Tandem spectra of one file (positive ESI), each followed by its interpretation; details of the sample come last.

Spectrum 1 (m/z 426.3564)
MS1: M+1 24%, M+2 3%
[85.0283:100] [C4H5O2+];[426.3565:56] [C25H48NO4+ precursor];[60.0812:12] [C3H10N+];[144.1015:3]
Result: The ion is C25H48NO4+. Likely class: Fatty Acyls. RT 791 s. Collision energy 30.

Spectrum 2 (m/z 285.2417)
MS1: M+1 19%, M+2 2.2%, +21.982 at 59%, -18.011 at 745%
[87.0439:100] [C4H7O2+];[95.0853:46] [C7H11+];[81.0699:46] [C6H9+];[67.0546:35] [C5H7+];[109.1010:34] [C8H13+];[121.1009:29] [C9H13+];[93.0697:27] [C7H9+];[135.1164:23] [C10H15+];[267.2319:20] [C17H31O2+ (H2O lost)];[107.0852:19] [C8H11+];[79.0543:17] [C6H7+];[69.0702:17] [C5H9+];[83.0856:16] [C6H11+];[123.1162:15] [C9H15+]
Result: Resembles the [M+H]+ spectrum of FA 18:1 (m/z 283.2632); the precursor differs by +O -CH2. 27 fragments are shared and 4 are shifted. Ion C17H33O3+, neutral C17H32O3. The formula is firmer than the structure. RT 792 s. Collision energy 30.

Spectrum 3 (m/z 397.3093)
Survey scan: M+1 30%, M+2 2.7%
[397.3096:100] [C27H41O2+ precursor];[145.1010:10] [C11H13+];[159.1167:9] [C12H15+];[213.1636:7] [C16H21+];[119.0853:7] [C9H11+];[105.0697:7] [C8H9+];[95.0854:7] [C7H11+];[107.0854:7] [C8H11+];[133.1010:7];[147.1167:6] [C11H15+];[81.0700:6] [C6H9+];[97.1010:5] [C7H13+];[227.1793:5] [C17H23+];[241.1950:5] [C18H25+]
Result: The ion is C27H41O2+. Likely class: Steroids and steroid derivatives. RT 794 s. Collision energy 30.

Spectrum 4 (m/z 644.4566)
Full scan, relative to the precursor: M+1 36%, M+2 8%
[59.0496:100] [C3H7O+];[117.0907:38] [C6H13O2+];[87.0440:28] [C4H7O2+];[175.1325:19] [C9H19O3+];[199.1689:16] [C12H23O2+];[644.4568:15] [C31H66NO12+ precursor];[233.1745:9] [C12H25O4+];[89.0596:8] [C4H9O2+];[57.0340:8] [C3H5O+];[115.0751:5] [C6H11O2+];[133.0856:4];[101.0595:4];[291.2158:3];[73.0287:3]
Result: Ion C31H66NO12+, likely [M+NH4]+ of C31H62O12; structure open. RT 796 s. Collision energy 30.

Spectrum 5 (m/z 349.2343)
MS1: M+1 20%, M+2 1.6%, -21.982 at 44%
[349.2343:100] [C19H34NaO4+ precursor];[289.2123:1] [C17H30NaO2+ (C2H4O2 lost)];[213.1842:1] [C13H25O2+]
Result: Ion C19H34NaO4+, likely [M+Na]+ of C19H34O4; structure open. This ion alone may not settle the call. RT 796 s. Collision energy 30.

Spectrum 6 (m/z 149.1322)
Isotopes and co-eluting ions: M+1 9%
[149.1321:100] [C11H17+ precursor];[93.0697:79] [C7H9+ (C4H8 lost)];[81.0700:68] [C6H9+ (C5H8 lost)];[107.0853:66] [C8H11+ (C3H6 lost)];[67.0545:39] [C5H7+ (C6H10 lost)];[121.0282:31];[79.0543:29] [C6H7+ (C5H10 lost)];[121.1006:25] [C9H13+ (C2H4 lost)];[69.0702:22] [C5H9+ (C6H8 lost)];[67.9351:13];[65.0390:11] [C5H5+ (C6H12 lost)];[81.0657:9];[95.0854:9] [C7H11+ (C4H6 lost)];[104.0528:8]
Result: The ion is C11H17+. RT 797 s. Collision energy 30.

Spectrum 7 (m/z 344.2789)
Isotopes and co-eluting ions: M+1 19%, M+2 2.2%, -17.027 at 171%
[95.0852:100] [C7H11+];[81.0699:86] [C6H9+];[67.0546:56] [C5H7+];[135.1165:47] [C10H15+];[109.1013:44] [C8H13+];[93.0697:31] [C7H9+];[149.1323:29] [C11H17+];[121.1008:28] [C9H13+];[107.0853:26] [C8H11+];[83.0856:25] [C6H11+];[123.1166:24] [C9H15+];[79.0544:20] [C6H7+];[69.0702:19] [C5H9+];[55.0547:18] [C4H7+]
Result: The ion is C19H38NO4+. RT 797 s. Collision energy 30.

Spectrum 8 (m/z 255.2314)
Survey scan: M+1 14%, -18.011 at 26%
[69.0703:100] [C5H9+];[83.0856:96] [C6H11+];[57.0704:92] [C4H9+];[219.2104:72] [C16H27+ (2 H2O lost)];[97.1009:71] [C7H13+];[71.0859:67] [C5H11+];[81.0700:65] [C6H9+];[95.0853:58] [C7H11+];[135.1165:58] [C10H15+];[149.1323:50];[121.1009:47] [C9H13+];[55.0548:45] [C4H7+];[107.0853:41] [C8H11+];[237.2209:39] [C16H29O+ (H2O lost)]
Result: The ion is C16H31O2+. Likely class: Fatty Acyls. RT 798 s. Collision energy 30.

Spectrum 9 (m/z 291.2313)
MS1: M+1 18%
[67.0546:100] [C5H7+];[81.0700:94] [C6H9+];[95.0853:75] [C7H11+];[93.0697:67] [C7H9+];[79.0544:52] [C6H7+];[107.0854:42] [C8H11+];[121.1009:28] [C9H13+];[109.1010:27] [C8H13+];[91.0541:25] [C7H7+];[135.1165:23] [C10H15+];[291.2309:22] [C19H31O2+ precursor];[249.1842:17] [C16H25O2+ (C3H6 lost)];[105.0699:14] [C8H9+];[69.0702:13] [C5H9+]
Result: The ion is C19H31O2+. Likely class: Fatty Acyls. RT 799 s. Collision energy 30.

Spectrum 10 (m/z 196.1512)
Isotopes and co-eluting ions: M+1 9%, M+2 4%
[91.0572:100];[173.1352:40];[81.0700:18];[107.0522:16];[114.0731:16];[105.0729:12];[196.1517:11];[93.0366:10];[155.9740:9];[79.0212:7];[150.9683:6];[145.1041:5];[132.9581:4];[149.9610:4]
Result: No annotation. RT 799 s. Collision energy 30.

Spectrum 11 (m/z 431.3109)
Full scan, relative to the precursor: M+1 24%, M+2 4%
[145.0606:100] [C5H9N2O3+];[413.3007:77] [C22H41N2O5+ (H2O lost)];[326.2687:75] [C19H36NO3+];[106.0497:69] [C3H8NO3+];[60.0449:23] [C2H6NO+];[116.0340:21] [C4H6NO3+];[298.2737:20] [C18H36NO2+];[280.2634:16] [C18H34NO+];[163.0711:13] [C5H11N2O4+];[395.2906:9] [C22H39N2O4+ (2 H2O lost)];[414.3038:8];[97.1010:8] [C7H13+];[83.0857:7] [C6H11+];[69.0703:6] [C5H9+]
Result: Ion C22H43N2O6+, likely [M+H]+ of C22H42N2O6; structure open. Likely class: Carboxylic acids and derivatives. RT 802 s. Collision energy 30.
Possible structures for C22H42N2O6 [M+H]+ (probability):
N-3-hydroxy-13-methyl-hexadecanoyl glycyl-serine, CC(C)CCCCCCCCCCCC(O)CC(=O)NCC(=O)NC(CO)C(=O)O: 0.30
CCCCCCCCCCCCCCC(O)CC(=O)NCC(=O)NC(CO)C(=O)O (in silico): 0.03
CCCC(C)CCCCCCCCCC(O)CC(=O)NCC(=O)NC(CO)C(=O)O: 0.03
other: 0.64

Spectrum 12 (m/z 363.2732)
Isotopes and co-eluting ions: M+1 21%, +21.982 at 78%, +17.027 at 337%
[199.1690:100] [C12H23O2+];[213.1847:78] [C13H25O2+];[71.0859:27] [C5H11+];[85.1012:16] [C6H13+];[57.0704:12] [C4H9+];[133.0857:12];[89.0597:10] [C4H9O2+];[73.0287:5] [C3H5O2+];[200.1724:4];[214.1881:3]
Result: The ion is C19H39O6+. Likely class: Fatty Acyls. RT 802 s. Collision energy 30.

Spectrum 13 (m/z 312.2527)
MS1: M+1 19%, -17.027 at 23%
[210.1487:100] [C12H20NO2+];[81.0700:75] [C6H9+];[123.1165:52] [C9H15+];[147.1167:40] [C11H15+];[121.1009:33] [C9H13+];[164.1435:30] [C11H18N+];[69.0703:28] [C5H9+];[95.0854:28] [C7H11+];[67.0546:26] [C5H7+];[105.0697:25] [C8H9+];[119.0854:24] [C9H11+];[91.0541:19] [C7H7+];[93.0696:18] [C7H9+];[107.0854:18] [C8H11+]
Result: The ion is C18H34NO3+. RT 802 s. Collision energy 30.

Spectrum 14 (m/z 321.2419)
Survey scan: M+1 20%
[321.2421:100] [C20H33O3+ precursor];[179.1428:63] [C12H19O+];[151.1116:13] [C10H15O+];[123.0802:8] [C8H11O+];[109.0647:5] [C7H9O+];[95.0854:4] [C7H11+];[265.1793:3];[303.2321:3] [C20H31O2+ (H2O lost)];[81.0700:3] [C6H9+];[71.0859:3] [C5H11+];[180.1462:2];[93.0696:2] [C7H9+];[107.0854:2] [C8H11+];[121.1010:2] [C9H13+]
Result: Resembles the [M+H]+ spectrum of FA 18:3;O (m/z 295.2268); the precursor differs by +C2H2. (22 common, 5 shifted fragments) Likely C20H32O3, observed as [M+H]+. Treat the relationship as a lead only. RT 803 s. Collision energy 30.

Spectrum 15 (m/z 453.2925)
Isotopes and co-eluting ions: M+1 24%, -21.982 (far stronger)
[453.2928:100] [C22H42N2NaO6+ precursor];[366.2611:13] [C19H37NNaO4+ (C3H5NO2 lost)];[128.0314:12] [C3H7NNaO3+];[59.0496:9] [C3H7O+];[435.2817:6] [C22H40N2NaO5+ (H2O lost)];[89.0596:5];[103.0386:4] [C4H7O3+];[87.0440:4] [C4H7O2+];[101.0595:3] [C5H9O2+];[365.3186:3];[133.0858:2];[243.1958:2] [C14H27O3+];[85.1012:2] [C6H13+];[57.0704:2] [C4H9+]
Result: Ion C22H42N2NaO6+, likely [M+Na]+ of C22H42N2O6; structure open. Likely class: Carboxylic acids and derivatives. This ion alone may not settle the call. RT 805 s. Collision energy 30.

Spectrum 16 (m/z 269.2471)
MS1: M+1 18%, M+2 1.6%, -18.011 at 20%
[95.0853:100] [C7H11+];[87.0439:95] [C4H7O2+];[81.0699:93] [C6H9+];[121.1008:92] [C9H13+];[67.0546:65] [C5H7+];[135.1164:62] [C10H15+];[93.0696:51] [C7H9+];[69.0702:45] [C5H9+];[109.1009:42] [C8H13+];[269.2468:38] [C17H33O2+ precursor];[79.0543:38] [C6H7+];[83.0855:36] [C6H11+];[107.0852:36] [C8H11+];[101.0594:34] [C5H9O2+]
Result: The ion is C17H33O2+. RT 805 s. Collision energy 30.

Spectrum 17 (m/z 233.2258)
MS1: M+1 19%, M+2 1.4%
[121.1008:100] [C9H13+];[233.2259:72] [C17H29+ precursor];[81.0699:62] [C6H9+];[135.1164:61] [C10H15+ (C7H14 lost)];[95.0853:61] [C7H11+];[67.0546:45] [C5H7+];[93.0697:42] [C7H9+];[107.0853:32] [C8H11+];[79.0544:28] [C6H7+];[109.1009:23] [C8H13+];[149.1322:19] [C11H17+ (C6H12 lost)];[69.0702:12] [C5H9+];[83.0856:10] [C6H11+];[123.1164:10] [C9H15+]
Result: The ion is C17H29+. RT 805 s. Collision energy 30.

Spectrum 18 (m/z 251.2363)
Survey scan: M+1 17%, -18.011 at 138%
[95.0853:100] [C7H11+];[81.0700:94] [C6H9+];[121.1009:73] [C9H13+];[251.2366:67] [C17H31O+ precursor];[67.0546:58] [C5H7+];[135.1165:50] [C10H15+];[109.1010:43] [C8H13+];[93.0697:37] [C7H9+];[69.0703:36] [C5H9+];[233.2261:36] [C17H29+ (H2O lost)];[83.0856:31] [C6H11+];[107.0853:27] [C8H11+];[79.0544:24] [C6H7+];[97.1010:24] [C7H13+]
Result: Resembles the [M+H-H2O]+ spectrum of FA 18:1 (m/z 265.2526); the precursor differs by -CH2. 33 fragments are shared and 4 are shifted. Ion formula C17H31O+. RT 805 s. Collision energy 30.

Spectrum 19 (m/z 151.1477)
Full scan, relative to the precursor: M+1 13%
[95.0853:100] [C7H11+ (C4H8 lost)];[81.0700:65] [C6H9+ (C5H10 lost)];[67.0546:38] [C5H7+ (C6H12 lost)];[109.1009:27] [C8H13+ (C3H6 lost)];[151.1477:7] [C11H19+ precursor];[69.0702:6] [C5H9+ (C6H10 lost)];[79.0544:3];[55.0547:3];[93.0697:3];[83.0856:2];[82.0732:2]
Result: The ion is C11H19+. RT 806 s. Collision energy 30.

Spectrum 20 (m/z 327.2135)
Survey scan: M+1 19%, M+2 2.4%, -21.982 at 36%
[327.2139:100] [C16H32NaO5+ precursor];[98.9840:6];[89.0596:2] [C4H9O2+];[174.9916:2];[133.0858:1];[250.9997:1];[81.0700:1] [C6H9+]
Result: Ion C16H32NaO5+, likely [M+Na]+ of C16H32O5; structure open. This ion alone may not settle the call. RT 808 s. Collision energy 30.

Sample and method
Instrument: Thermo Scientific Q Exactive Plus
